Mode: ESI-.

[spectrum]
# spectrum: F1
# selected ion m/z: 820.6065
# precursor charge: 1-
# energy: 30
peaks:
(269.2487 1.00)(C17H33O2-) (746.5698 0.24)(C41H81NO8P- (loss of C3H6O2)) (297.2808 0.07)(C19H37O2-) (270.2507 0.06) (494.3240 0.06)(C24H49NO7P-)
(614.2018 0.05) (241.2191 0.05) (741.2538 0.04) (665.3293 0.04) (141.0297 0.04)
Interpretation: phosphatidylcholine; PC 17:0_17:0; C42H84NO8P; [M+CH3COO]-. Observed at 882 s.

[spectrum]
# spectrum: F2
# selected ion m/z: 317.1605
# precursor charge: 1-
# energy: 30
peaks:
(59.0138 1.00)(C2H3O2-) (99.0451 0.45)(C5H7O2-) (87.0087 0.40)(C3H3O3-) (317.1606 0.28)(precursor) (57.0346 0.25)(C3H5O-)
(113.0605 0.18)(C6H9O2-) (119.9709 0.13)
Interpretation: The ion is C15H25O7-. Observed at 882 s.

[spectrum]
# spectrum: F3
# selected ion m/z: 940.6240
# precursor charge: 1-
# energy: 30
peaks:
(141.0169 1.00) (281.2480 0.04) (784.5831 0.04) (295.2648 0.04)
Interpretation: No annotation. Observed at 883 s.

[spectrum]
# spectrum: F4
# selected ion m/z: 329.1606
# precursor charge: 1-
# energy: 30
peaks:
(59.0139 1.00)(C2H3O2-) (329.1604 0.78)(precursor) (113.0604 0.27)(C6H9O2-) (143.0716 0.23)(C7H11O3-) (161.1539 0.21)(C9H21O2-)
(253.7119 0.20) (59.9515 0.18)
Interpretation: The ion is C16H25O7-. Observed at 883 s.

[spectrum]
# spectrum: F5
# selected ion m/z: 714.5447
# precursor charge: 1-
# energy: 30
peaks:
(267.2331 1.00)(C17H31O2-) (714.5474 0.13)(precursor) (464.3156 0.11)(C23H47NO6P-) (268.2374 0.06) (446.3074 0.05)
(239.2028 0.04) (267.2704 0.03)
Interpretation: Likely formula C40H78NO7P ([M-H]-, ion C40H77NO7P-). Likely class: Glycerophospholipids. Observed at 883 s.

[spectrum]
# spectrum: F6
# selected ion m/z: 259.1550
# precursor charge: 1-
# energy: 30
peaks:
(87.0087 1.00)(C3H3O3-) (59.0139 0.68)(C2H3O2-) (259.1553 0.49)(precursor) (57.0343 0.28)(C3H5O-) (143.0717 0.26)(C7H11O3-)
(99.0451 0.21)(C5H7O2-) (99.8819 0.21) (73.0292 0.20)(C3H5O2-)
Interpretation: The ion is C13H23O5-. Observed at 883 s.

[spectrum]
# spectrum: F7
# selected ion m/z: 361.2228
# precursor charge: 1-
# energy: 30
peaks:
(59.0137 1.00)(C2H3O2-) (57.0348 0.21)(C3H5O-) (73.0293 0.19)(C3H5O2-) (97.0660 0.15)(C6H9O-) (52.9922 0.14)
Interpretation: The ion is C18H33O7-. Observed at 883 s.

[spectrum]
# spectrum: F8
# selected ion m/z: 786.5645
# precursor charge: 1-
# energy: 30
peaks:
(281.2487 1.00)(C18H33O2-) (282.2520 0.35) (786.5757 0.20) (295.2636 0.18)(C19H35O2-) (296.2682 0.17)
(283.2550 0.12) (522.3261 0.05) (297.2700 0.04) (267.2323 0.04) (168.0435 0.03)
Interpretation: The ion is C43H81NO9P-. Another ion of the same compound would help confirm this. Observed at 884 s.

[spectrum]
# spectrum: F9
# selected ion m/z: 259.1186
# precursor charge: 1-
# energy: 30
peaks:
(259.1192 1.00)(precursor) (87.0087 0.78)(C3H3O3-) (59.0138 0.58)(C2H3O2-) (99.0453 0.17)(C5H7O2-) (143.0720 0.15)(C7H11O3-)
(182.9982 0.12)
Interpretation: The ion is C12H19O6-. Observed at 884 s.

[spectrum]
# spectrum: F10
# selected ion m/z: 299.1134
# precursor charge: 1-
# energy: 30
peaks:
(59.0139 1.00)(C2H3O2-) (99.0454 0.43)(C5H7O2-) (284.0663 0.33) (195.1380 0.32) (57.0347 0.29)(C3H5O-)
Interpretation: The ion is C14H19O7-. Observed at 884 s.

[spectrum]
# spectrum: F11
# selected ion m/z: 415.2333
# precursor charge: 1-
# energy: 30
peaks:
(59.0138 1.00)(C2H3O2-) (87.0086 0.21)(C3H3O3-) (415.2327 0.18)(precursor) (253.9141 0.16) (65.9291 0.15)
Interpretation: The ion is C21H35O8-. Observed at 884 s.

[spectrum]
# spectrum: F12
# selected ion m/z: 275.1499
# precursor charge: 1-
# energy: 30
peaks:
(59.0138 1.00)(C2H3O2-) (87.0086 0.37)(C3H3O3-) (143.0715 0.34)(C7H11O3-) (157.0577 0.31) (81.1167 0.29)
(169.1432 0.28)
Interpretation: The ion is C13H23O6-. Observed at 884 s.

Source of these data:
Organism or sample type: Caenorhabditis elegans
Acquired on: Thermo Orbitrap ID-X Tribrid
Genotype: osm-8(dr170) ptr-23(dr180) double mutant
Medium: NGM plates with OP50, 51 mM NaCl
Time: day 1 adult
Material: whole worms (day 1 adults)
Method: negative mode lipidomics, C18
This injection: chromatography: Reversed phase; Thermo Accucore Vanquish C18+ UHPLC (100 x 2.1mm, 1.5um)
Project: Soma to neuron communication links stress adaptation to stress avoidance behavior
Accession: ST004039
